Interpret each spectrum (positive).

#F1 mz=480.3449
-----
(480.347 71%) = C24H51NO6P+ precursor
(339.262 4%)
(338.280 7%)
(337.274 43%) = C21H37O3+
(307.285 3%)
(306.277 7%)
(185.075 4%)
(184.073 98%) = C5H15NO4P+
(181.022 3%)
(125.000 40%) = C2H6O4P+
(105.110 4%)
(104.107 100%) = C5H14NO+
(98.984 3%)
(86.098 13%)
-----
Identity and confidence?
Likely formula C24H50NO6P ([M+H]+, ion C24H51NO6P+). Class: Glycerophospholipids. Retention time: 405 s.

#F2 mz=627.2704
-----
(624.034 5%)
(316.143 3%)
(315.142 22%)
(314.139 100%) = C18H20NO4+
(194.081 1%)
(178.058 7%)
(177.055 64%) = C10H9O3+
(145.028 3%)
(121.065 7%) = C8H9O+
-----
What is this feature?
Ion formula C36H39N2O8+; adduct and structure open. Class: Phenols. Retention time: 266 s.

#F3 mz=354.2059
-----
(354.206 30%) = C22H28NO3+ precursor
(255.137 4%)
(215.107 4%)
(187.075 5%) = C12H11O2+
(185.096 5%) = C13H13O+
(161.060 6%) = C10H9O2+
(157.064 4%)
(152.106 4%)
(136.047 8%)
(135.044 100%) = C8H7O2+
(131.049 23%) = C9H7O+
(114.066 5%)
(103.054 5%) = C8H7+
(98.061 9%) = C5H8NO+
-----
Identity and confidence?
Ion formula C22H28NO3+; adduct and structure open. Class: Benzodioxoles. Retention time: 436 s.

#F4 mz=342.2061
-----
(342.206 9%) = C21H28NO3+ precursor
(215.105 6%)
(185.096 7%) = C13H13O+
(175.074 4%)
(168.138 8%) = C10H18NO+
(161.060 37%) = C10H9O2+
(154.122 5%) = C9H16NO+
(145.065 4%) = C10H9O+
(135.044 61%) = C8H7O2+
(132.053 8%)
(131.049 100%) = C9H7O+
(112.076 16%) = C6H10NO+
(103.055 22%) = C8H7+
(86.097 8%) = C5H12N+
-----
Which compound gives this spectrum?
Ion formula C21H28NO3+; adduct and structure open. Class: Benzodioxoles. Retention time: 427 s.

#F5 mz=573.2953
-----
(573.293 12%) = C34H41N2O6+ precursor
(571.281 41%)
(486.191 17%) = C29H28NO6+ loss of C5H13N
(460.207 14%)
(373.105 9%)
(286.143 21%) = C17H20NO3+
(252.178 15%)
(251.175 92%) = C14H23N2O2+
(201.055 15%) = C12H9O3+
(184.072 9%)
(166.086 100%) = C9H12NO2+
(135.043 15%)
(112.077 9%)
(86.098 8%)
-----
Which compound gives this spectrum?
Likely formula C34H40N2O6 ([M+H]+, ion C34H41N2O6+). Class: Benzodioxoles. Retention time: 441 s.
Possible structures for C34H40N2O6 [M+H]+ (probability): O=C(C1C=CC(c2ccc3c(c2)OCO3)C(C(=O)N2CCCCC2)C1CCc1ccc2c(c1)OCO2)N1CCCCC1, p=5%; O=C(C1C(C=Cc2ccc3c(c2)OCO3)C(CCc2ccc3c(c2)OCO3)C1C(=O)N1CCCCC1)N1CCCCC1 (in silico), p=4%; O=C(C=CC1C(CCc2ccc3c(c2)OCO3)C(C(=O)N2CCCCC2)C1c1ccc2c(c1)OCO2)N1CCCCC1, p=3%; other, p=88%

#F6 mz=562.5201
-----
(560.520 9%)
(559.518 15%)
(327.337 9%)
(310.310 41%) = C20H40NO+
(299.304 11%)
(283.288 8%)
(282.279 48%) = C18H36NO+
(281.296 5%)
(265.272 11%)
(264.269 100%) = C18H34N+
(252.269 19%) = C17H34N+
-----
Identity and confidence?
Fragments are those of a ceramide. Mass fits Cer 18:1;O2/18:2, C36H67NO3, as [M+H]+. Retention time: 656 s.

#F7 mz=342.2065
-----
(342.210 13%) = C21H28NO3+ precursor
(257.116 13%)
(229.121 21%)
(173.059 24%) = C11H9O2+
(168.138 51%) = C10H18NO+
(168.102 13%) = C9H14NO2+
(161.059 100%) = C10H9O2+
(159.044 21%) = C10H7O2+
(154.122 18%)
(135.044 69%) = C8H7O2+
(131.049 75%) = C9H7O+
(112.076 27%) = C6H10NO+
(103.054 17%) = C8H7+
(86.097 38%) = C5H12N+
-----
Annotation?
Ion formula C21H28NO3+; adduct and structure open. Class: Benzodioxoles. Retention time: 355 s.

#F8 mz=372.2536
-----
(372.254 45%) = C23H34NO3+ precursor
(250.216 7%) = C16H28NO+
(168.137 2%)
(161.059 2%)
(154.123 3%)
(149.059 2%)
(145.063 2%)
(136.048 7%)
(135.044 100%) = C8H7O2+
(131.050 3%)
(112.076 12%) = C6H10NO+
(98.097 4%) = C6H12N+
(86.098 8%)
(84.082 2%)
-----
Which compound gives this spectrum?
Likely formula C23H33NO3 ([M+H]+, ion C23H34NO3+). Retention time: 482 s.
Possible structures for C23H33NO3 [M+H]+ (probability): 11-(1,3-benzodioxol-5-yl)-1-piperidin-1-ylundec-10-en-1-one, O=C(CCCCCCCCC=Cc1ccc2c(c1)OCO2)N1CCCCC1 (in silico), p=22%; other, p=78%

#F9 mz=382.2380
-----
(382.238 100%) = C24H32NO3+ precursor
(311.165 3%) = C20H23O3+ loss of C4H9N
(283.169 6%) = C19H23O2+ loss of C5H9NO
(187.076 5%) = C12H11O2+
(161.060 11%) = C10H9O2+
(157.064 3%)
(149.059 3%)
(145.066 3%)
(136.048 6%)
(135.044 74%) = C8H7O2+
(131.050 15%) = C9H7O+
(126.092 3%)
(98.061 7%) = C5H8NO+
(84.083 4%)
-----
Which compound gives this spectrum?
Ion formula C24H32NO3+; adduct and structure open. Retention time: 474 s.

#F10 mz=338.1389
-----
(338.140 6%) = C20H20NO4+ precursor
(202.057 15%)
(201.054 100%) = C12H9O3+
(173.060 12%) = C11H9O2+
(171.045 22%) = C11H7O2+
(159.044 5%) = C10H7O2+
(144.051 3%)
(143.049 26%) = C10H7O+
(135.043 34%) = C8H7O2+
(121.065 52%) = C8H9O+
(115.054 18%) = C9H7+
(103.055 8%) = C8H7+
(93.072 4%)
(91.056 3%)
-----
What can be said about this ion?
Ion formula C20H20NO4+; adduct and structure open. Class: Benzodioxoles. Retention time: 329 s.

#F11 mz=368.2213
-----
(368.222 45%) = C23H30NO3+ precursor
(255.140 8%)
(220.170 3%) = C14H22NO+
(215.107 5%) = C14H15O2+
(161.060 5%) = C10H9O2+
(159.045 4%) = C10H7O2+
(140.107 6%)
(138.093 5%)
(136.048 7%)
(135.044 100%) = C8H7O2+
(131.049 16%) = C9H7O+
(112.076 23%) = C6H10NO+
(98.096 4%) = C6H12N+
(86.097 3%) = C5H12N+
-----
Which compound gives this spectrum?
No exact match. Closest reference: Pipernonaline, O=C(C=CCCCCC=Cc1ccc2c(c1)OCO2)N1CCCCC1 ([M+H]+ 342.2064), shifted by +26.0157 (+C2H2). 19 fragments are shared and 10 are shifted. Formula C23H29NO3, [M+H]+. The link is tentative. Retention time: 459 s.

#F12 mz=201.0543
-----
(201.055 16%) = C12H9O3+ precursor
(173.060 2%)
(171.044 9%) = C11H7O2+ loss of CH2O
(159.044 4%)
(144.052 3%)
(143.049 27%) = C10H7O+ loss of C2H2O2
(135.044 1%)
(117.069 1%)
(116.058 8%)
(115.055 100%) = C9H7+ loss of C3H2O3
(103.055 2%)
(89.040 2%)
-----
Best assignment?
Ion formula C12H9O3+; adduct and structure open. Class: Benzodioxoles. Retention time: 362 s.

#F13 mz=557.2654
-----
(557.265 5%) = C33H37N2O6+ precursor
(430.170 4%)
(287.148 13%)
(286.143 53%) = C17H20NO3+
(273.132 14%)
(272.128 100%) = C16H18NO3+
(202.058 14%)
(201.054 93%) = C12H9O3+
(173.058 4%)
(171.044 5%) = C11H7O2+
(143.048 3%)
(135.044 16%) = C8H7O2+
(112.076 6%) = C6H10NO+
(98.062 4%)
-----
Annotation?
Likely formula C33H36N2O6 ([M+H]+, ion C33H37N2O6+). Class: Benzodioxoles. Retention time: 384 s.
Possible structures for C33H36N2O6 [M+H]+ (probability): O=C(C=CC1C(c2ccc3c(c2)OCO3)C(C=CC(=O)N2CCCC2)C1c1ccc2c(c1)OCO2)N1CCCCC1 (in silico), p=14%; Dipiperamide C, O=C(C1C(C=Cc2ccc3c(c2)OCO3)C(C=Cc2ccc3c(c2)OCO3)C1C(=O)N1CCCC1)N1CCCCC1, p=6%; O=C(C1C=CC(c2ccc3c(c2)OCO3)C(C(=O)N2CCCC2)C1C=Cc1ccc2c(c1)OCO2)N1CCCCC1 (in silico), p=3%; other, p=77%

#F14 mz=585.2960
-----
(300.159 16%) = C18H22NO3+
(299.147 21%)
(298.144 100%) = C18H20NO3+
(287.146 12%)
(286.144 64%) = C17H20NO3+
(228.074 7%)
(227.070 49%) = C14H11O3+
(201.054 14%) = C12H9O3+
(199.075 5%) = C13H11O2+
(197.060 5%) = C13H9O2+
(169.064 7%)
(161.059 5%) = C10H9O2+
(150.091 3%)
(98.060 9%) = C5H8NO+
-----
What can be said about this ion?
Ion formula C35H41N2O6+; adduct and structure open. Class: Benzodioxoles. Retention time: 365 s.

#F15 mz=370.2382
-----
(370.237 47%) = C23H32NO3+ precursor
(285.148 5%) = C18H21O3+ loss of C5H11N
(248.200 8%) = C16H26NO+
(166.123 3%)
(161.059 6%) = C10H9O2+
(159.045 4%)
(145.065 4%) = C10H9O+
(138.091 7%) = C8H12NO+
(136.047 7%)
(135.044 100%) = C8H7O2+
(131.049 11%) = C9H7O+
(112.075 10%) = C6H10NO+
(98.097 9%) = C6H12N+
(86.098 6%)
-----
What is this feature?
Ion formula C23H32NO3+; adduct and structure open. Class: Benzodioxoles. Retention time: 471 s.

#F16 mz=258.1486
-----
(258.148 14%) = C16H20NO2+ precursor
(174.063 9%)
(173.060 100%) = C11H9O2+ loss of C5H11N
(155.060 16%)
(152.107 7%) = C9H14NO+
(151.099 6%)
(145.064 26%) = C10H9O+
(131.049 10%) = C9H7O+
(127.053 2%)
(118.073 2%)
(117.070 16%) = C9H9+
(115.054 5%) = C9H7+
(107.049 13%) = C7H7O+
(103.054 8%) = C8H7+
-----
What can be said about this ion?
Ion formula C16H20NO2+; adduct and structure open. Retention time: 312 s.

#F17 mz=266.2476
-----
(266.248 100%) = C17H32NO+ precursor
(181.157 2%)
(140.106 5%)
(138.092 11%) = C8H12NO+
(112.076 3%) = C6H10NO+
(107.085 2%) = C8H11+
(97.066 2%) = C6H9O+
(86.098 7%)
(84.080 3%) = C5H10N+
(83.085 2%) = C6H11+
(69.072 2%)
-----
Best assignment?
Ion formula C17H32NO+; adduct and structure open. Retention time: 487 s.

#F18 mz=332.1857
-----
(332.185 47%) = C19H26NO4+ precursor
(314.174 10%) = C19H24NO3+ loss of H2O
(201.057 8%)
(188.080 11%)
(187.076 100%) = C12H11O2+
(161.060 43%) = C10H9O2+
(157.063 28%)
(135.042 18%)
(132.053 10%)
(131.049 100%) = C9H7O+
(129.069 23%) = C10H9+
(112.076 39%) = C6H10NO+
(103.054 19%) = C8H7+
(86.097 28%) = C5H12N+
-----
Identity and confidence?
Ion formula C19H26NO4+; adduct and structure open. Class: Benzodioxoles. Retention time: 350 s.

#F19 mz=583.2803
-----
(558.014 6%)
(349.682 6%)
(308.124 6%)
(299.149 20%)
(298.144 100%) = C18H20NO3+
(287.150 11%) = C14H23O6+
(286.143 46%) = C17H20NO3+
(227.070 55%) = C14H11O3+
(201.056 11%)
(199.077 8%)
(197.063 6%)
(161.058 6%)
(135.044 5%) = C8H7O2+
(98.061 15%) = C5H8NO+
-----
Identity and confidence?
Likely formula C35H38N2O6 ([M+H]+, ion C35H39N2O6+). Retention time: 367 s.
Possible structures for C35H38N2O6 [M+H]+ (probability): O=C(C=CC1C(c2ccc3c(c2)OCO3)C(C=CC=CC(=O)N2CCCC2)C1c1ccc2c(c1)OCO2)N1CCCCC1 (in silico), p=19%; other, p=81%

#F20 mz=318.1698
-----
(318.168 13%) = C18H24NO4+ precursor
(291.098 3%)
(261.091 3%)
(233.098 3%)
(185.058 3%)
(173.059 3%)
(166.060 9%)
(165.055 100%) = C9H9O3+
(161.059 8%) = C10H9O2+
(149.059 12%) = C9H9O2+
(143.048 3%)
(138.091 10%) = C8H12NO+
(135.043 9%)
(131.047 6%)
-----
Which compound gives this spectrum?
Ion formula C18H24NO4+; adduct and structure open. Retention time: 353 s.

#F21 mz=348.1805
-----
(330.169 27%) = C19H24NO4+ loss of H2O
(227.070 8%)
(199.076 7%) = C13H11O2+
(187.066 6%)
(169.067 5%)
(166.118 5%)
(151.039 5%) = C8H7O3+
(149.017 7%)
(145.050 9%) = C6H9O4+
(137.046 5%)
(136.047 9%)
(135.044 100%) = C8H7O2+
(112.076 10%) = C6H10NO+
(86.097 10%) = C5H12N+
-----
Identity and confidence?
Likely formula C19H25NO5 ([M+H]+, ion C19H26NO5+). Class: Benzodioxoles. Retention time: 283 s.
Possible structures for C19H25NO5 [M+H]+ (probability): O=C(C=CCCC(O)C(O)c1ccc2c(c1)OCO2)N1CCCCC1 (in silico), p=18%; other, p=82%

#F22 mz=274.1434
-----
(274.143 15%) = C16H20NO3+ precursor
(190.058 11%)
(189.054 100%) = C11H9O3+ loss of C5H11N
(171.044 14%) = C11H7O2+
(161.059 23%) = C10H9O2+
(152.105 9%)
(151.100 7%)
(147.044 29%) = C9H7O2+
(143.049 19%) = C10H7O+
(133.065 18%) = C9H9O+
(123.044 23%) = C7H7O2+
(119.048 4%) = C8H7O+
(115.054 21%) = C9H7+
(105.070 5%) = C8H9+
-----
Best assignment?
Ion formula C16H20NO3+; adduct and structure open. Retention time: 288 s.

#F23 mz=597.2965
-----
(597.297 3%) = C36H41N2O6+ precursor
(313.163 7%)
(312.159 34%) = C19H22NO3+
(287.147 18%)
(286.143 100%) = C17H20NO3+
(228.074 7%)
(227.070 49%) = C14H11O3+
(202.058 6%)
(201.054 56%) = C12H9O3+
(199.075 8%) = C13H11O2+
(197.059 5%) = C13H9O2+
(169.064 11%) = C12H9O+
(135.044 8%) = C8H7O2+
(112.076 13%) = C6H10NO+
-----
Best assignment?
Ion formula C36H41N2O6+; adduct and structure open. Retention time: 423 s.

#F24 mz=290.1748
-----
(290.174 21%) = C17H24NO3+ precursor
(179.022 2%)
(163.076 2%)
(154.123 5%) = C9H16NO+
(153.115 2%)
(152.106 2%)
(145.060 2%)
(138.091 16%) = C8H12NO+
(138.062 6%)
(137.060 100%) = C8H9O2+
(131.050 2%)
(122.037 4%)
(112.076 2%)
(94.041 2%)
-----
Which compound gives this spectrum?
Ion formula C17H24NO3+; adduct and structure open. Class: Phenols. Retention time: 309 s.

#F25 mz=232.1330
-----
(232.132 13%) = C14H18NO2+ precursor
(148.047 5%)
(147.045 100%) = C9H7O2+ loss of C5H11N
(130.998 3%)
(120.052 6%)
(119.049 39%) = C8H7O+
(91.054 8%) = C7H7+
-----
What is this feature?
Ion formula C14H18NO2+; adduct and structure open. Class: Cinnamic acids and derivatives. Retention time: 288 s.

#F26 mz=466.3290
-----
(466.328 100%) = C23H49NO6P+ precursor
(240.099 22%) = C8H19NO5P+
(185.081 3%)
(184.074 72%) = C5H15NO4P+
(181.026 25%) = C5H10O5P+
(166.064 5%)
(125.001 22%)
(105.110 2%)
(104.108 36%) = C5H14NO+
(86.099 8%)
-----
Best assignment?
Likely formula C23H48NO6P ([M+H]+, ion C23H49NO6P+). Class: Glycerophospholipids. Retention time: 417 s.

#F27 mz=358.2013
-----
(227.107 27%) = C15H15O2+
(210.149 58%) = C12H20NO2+
(197.097 19%) = C14H13O+
(185.059 21%) = C12H9O2+
(183.154 7%)
(182.154 100%) = C11H20NO+
(175.041 33%)
(169.101 11%) = C13H13+
(168.136 6%)
(145.028 11%) = C9H5O2+
(135.044 29%) = C8H7O2+
(125.060 6%) = C7H9O2+
(112.076 15%) = C6H10NO+
(86.097 28%) = C5H12N+
-----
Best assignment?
Ion formula C21H28NO4+; adduct and structure open. Class: Benzodioxoles. Retention time: 370 s.

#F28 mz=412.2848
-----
(412.286 19%) = C26H38NO3+ precursor
(410.264 5%)
(339.195 12%) = C22H27O3+ loss of C4H11N
(290.247 4%) = C19H32NO+
(175.072 3%)
(161.061 7%)
(149.060 4%) = C9H9O2+
(145.066 3%)
(136.046 7%)
(135.116 3%) = C10H15+
(135.044 100%) = C8H7O2+
(133.065 4%) = C9H9O+
(131.048 9%) = C9H7O+
(103.054 3%) = C8H7+
-----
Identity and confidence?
[M+H]+, C26H37NO3, CC(C)CNC(=O)C=CC=CCCCCCCCCC=Cc1ccc2c(c1)OCO2, Brachystamide b [level 2] Chain, branch and double-bond positions are not determined. Class: Organoheterocyclic compounds > Benzodioxoles. Retention time: 513 s.

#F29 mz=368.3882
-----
(368.390 100%) = C24H50NO+ precursor
(313.331 15%)
(312.327 60%) = C20H42NO+ loss of C4H8
(102.091 3%) = C5H12NO+
-----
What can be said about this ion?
Ion formula C24H50NO+; adduct and structure open. Retention time: 624 s.
Possible structures for C24H49NO [M+H]+ (probability): N-butylicosanamide, CCCCCCCCCCCCCCCCCCCC(=O)NCCCC, p=7%; N-tert-butylicosanamide, CCCCCCCCCCCCCCCCCCCC(=O)NC(C)(C)C, p=3%; other, p=90%

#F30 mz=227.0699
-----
(227.070 5%) = C14H11O3+ precursor
(209.060 1%)
(200.080 2%)
(199.075 8%) = C13H11O2+ loss of CO
(198.066 2%)
(197.059 11%) = C13H9O2+ loss of CH2O
(170.068 4%)
(169.065 45%) = C12H9O+ loss of C2H2O2
(168.057 2%)
(155.050 1%)
(142.073 11%)
(141.070 100%) = C11H9+ loss of C3H2O3
(128.063 2%)
(115.055 16%) = C9H7+
-----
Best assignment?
Ion formula C14H11O3+; adduct and structure open. Retention time: 391 s.

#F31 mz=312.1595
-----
(227.070 4%) = C14H11O3+ loss of C5H11N
(213.091 2%)
(199.076 3%) = C13H11O2+
(197.059 3%)
(194.154 5%)
(187.075 3%) = C12H11O2+
(169.065 11%) = C12H9O+
(168.139 4%)
(159.079 3%)
(141.070 9%)
(135.044 100%) = C8H7O2+
(131.049 4%) = C9H7O+
(112.076 14%) = C6H10NO+
(86.098 5%)
-----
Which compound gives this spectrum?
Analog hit: piperettine | O=C(CCCCC=Cc1ccc2c(c1)OCO2)N1CCCCC1 | [M+H]+ | delta -4.0313 | -H4. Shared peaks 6, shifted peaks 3. Ion C19H22NO3+, neutral C19H21NO3. Most simply four fewer hydrogens (two more double bonds or rings), position undetermined. The scaffold is a hypothesis. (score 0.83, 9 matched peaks). Retention time: 400 s.

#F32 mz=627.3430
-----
(316.180 2%)
(315.178 21%)
(314.175 100%) = C19H24NO3+
(313.163 7%)
(312.159 28%) = C19H22NO3+
(229.083 2%)
(228.073 3%)
(227.070 15%) = C14H11O3+
(201.090 3%)
(199.075 2%)
(169.065 1%)
(161.060 9%) = C10H9O2+
(131.049 5%) = C9H7O+
(112.076 7%) = C6H10NO+
-----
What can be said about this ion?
Ion formula C38H47N2O6+; adduct and structure open. Class: Benzodioxoles. Retention time: 389 s.

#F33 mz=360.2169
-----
(360.218 22%) = C21H30NO4+ precursor
(330.168 11%)
(257.120 6%)
(229.124 6%)
(189.059 4%)
(161.065 5%)
(135.044 100%) = C8H7O2+
(131.051 4%)
(112.077 5%)
(86.097 51%) = C5H12N+
-----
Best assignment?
Ion formula C21H30NO4+; adduct and structure open. Class: Benzodioxoles. Retention time: 320 s.

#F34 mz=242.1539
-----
(242.154 19%) = C16H20NO+ precursor
(214.159 5%) = C15H20N+ loss of CO
(158.068 7%)
(157.065 100%) = C11H9O+ loss of C5H11N
(155.060 6%)
(152.102 2%)
(151.099 24%) = C9H13NO+•
(150.091 5%) = C9H12NO+ loss of C7H8
(130.075 4%)
(129.070 51%) = C10H9+
(128.062 32%) = C10H8+•
(122.096 2%)
(115.055 5%) = C9H7+
(112.077 3%)
-----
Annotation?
Ion formula C16H20NO+; adduct and structure open. Class: Piperidines. Retention time: 369 s.

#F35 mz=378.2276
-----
(361.218 13%)
(360.215 45%)
(275.127 9%) = C16H19O4+
(268.806 7%)
(257.118 8%)
(229.117 5%)
(149.020 6%)
(136.047 9%)
(135.043 100%) = C8H7O2+
(107.085 5%) = C8H11+
(86.097 78%) = C5H12N+
-----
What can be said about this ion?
Ion formula C21H32NO5+; adduct and structure open. This ion alone may not settle the call. Retention time: 321 s.

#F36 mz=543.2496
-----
(274.133 2%)
(273.132 18%)
(272.128 100%) = C16H18NO3+
(202.058 3%)
(201.055 23%) = C12H9O3+
(135.044 4%) = C8H7O2+
-----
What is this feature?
Ion formula C32H35N2O6+; adduct and structure open. Class: Benzodioxoles. Retention time: 334 s.

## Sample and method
Source given for the study: food metagenome
Acquired on: maXis
Material: food
Method: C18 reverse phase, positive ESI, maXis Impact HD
Extract: ethanol-water
Title: GFOP - Food - Plate1-26;28
MassIVE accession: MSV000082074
